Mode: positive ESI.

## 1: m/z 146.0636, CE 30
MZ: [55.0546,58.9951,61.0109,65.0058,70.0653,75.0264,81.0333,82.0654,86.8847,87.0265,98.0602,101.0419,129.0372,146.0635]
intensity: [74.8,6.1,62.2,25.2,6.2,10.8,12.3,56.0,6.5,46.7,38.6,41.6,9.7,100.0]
label: ["C4H7+ loss of C2H5NOS","C2H3S+ loss of C4H9NO","C2H5S+ loss of C4H7NO","CH5OS+ loss of C5H7N","C4H8N+ loss of C2H4OS","C3H7S+ loss of C3H5NO","C5H5O+ loss of CH7NS","C5H8N+ loss of CH4OS",null,"C4H7S+ loss of C2H5NO","C5H8NO+ loss of CH4S","C5H9S+ loss of CH3NO","C6H9OS+ loss of NH3","C6H12NOS+ precursor"]
Identity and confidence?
Ion formula C6H12NOS+; adduct and structure open. Likely class: Sulfoxides. RT = 9.0 min

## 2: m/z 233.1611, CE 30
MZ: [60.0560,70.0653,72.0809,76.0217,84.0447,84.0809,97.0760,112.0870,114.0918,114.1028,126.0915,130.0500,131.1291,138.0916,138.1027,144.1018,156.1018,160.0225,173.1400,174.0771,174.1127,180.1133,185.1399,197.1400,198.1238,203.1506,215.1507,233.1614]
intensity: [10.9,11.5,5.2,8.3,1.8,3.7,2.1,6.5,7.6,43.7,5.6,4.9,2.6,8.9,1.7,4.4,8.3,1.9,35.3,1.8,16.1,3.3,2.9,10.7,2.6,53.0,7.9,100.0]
label: [null,"C4H8N+ loss of C5H13N3O3","C4H10N+ loss of C5H11N3O3",null,null,"C5H10N+ loss of C4H11N3O3","C5H9N2+ loss of C4H12N2O3","C5H10N3+ loss of C4H11NO3","C6H12NO+ loss of C3H9N3O2","C5H12N3+ loss of C4H9NO3","C7H12NO+ loss of C2H9N3O2","C5H8NO3+ loss of C4H13N3","C5H15N4+ loss of C4H6O3","C8H12NO+ loss of CH9N3O2",null,"C7H14NO2+ loss of C2H7N3O","C8H14NO2+ loss of CH7N3O",null,"C7H17N4O+ loss of C2H4O2",null,"C8H16NO3+ loss of CH5N3","C9H14N3O+ loss of 2 H2O + NH3","C8H17N4O+ loss of CH4O2","C9H17N4O+ loss of 2 H2O","C9H16N3O2+ loss of H2O + NH3","C8H19N4O2+ loss of CH2O","C9H19N4O2+ loss of H2O","C9H21N4O3+ precursor"]
What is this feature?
C9H21N4O3+; most likely C9H20N4O3 as [M+H]+. No structure assigned. RT = 9.0 min.
Chance of each structure for C9H20N4O3 [M+H]+: 21% N=C(N)NCCCCNC(=O)CC(O)CO (in silico); 79% not listed

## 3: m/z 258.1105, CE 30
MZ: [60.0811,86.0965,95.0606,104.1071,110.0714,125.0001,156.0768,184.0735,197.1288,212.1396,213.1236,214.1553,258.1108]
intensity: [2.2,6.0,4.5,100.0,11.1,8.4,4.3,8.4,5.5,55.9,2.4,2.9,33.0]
label: [null,"C5H12N+ loss of C3H9O6P",null,"C5H14NO+ loss of C3H7O5P",null,"C2H6O4P+ loss of C6H15NO2",null,"C5H15NO4P+ loss of C3H6O2",null,null,null,null,"C8H21NO6P+ precursor"]
Annotation?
Ion formula C8H21NO6P+; adduct and structure open. Likely class: Glycerophospholipids. RT = 9.0 min

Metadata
Species: Arabidopsis thaliana
Mass spectrometer: Thermo Q Exactive HF hybrid Orbitrap
Run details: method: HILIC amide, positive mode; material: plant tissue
Study: Arabidopsis Nit1 knockout metabolomics
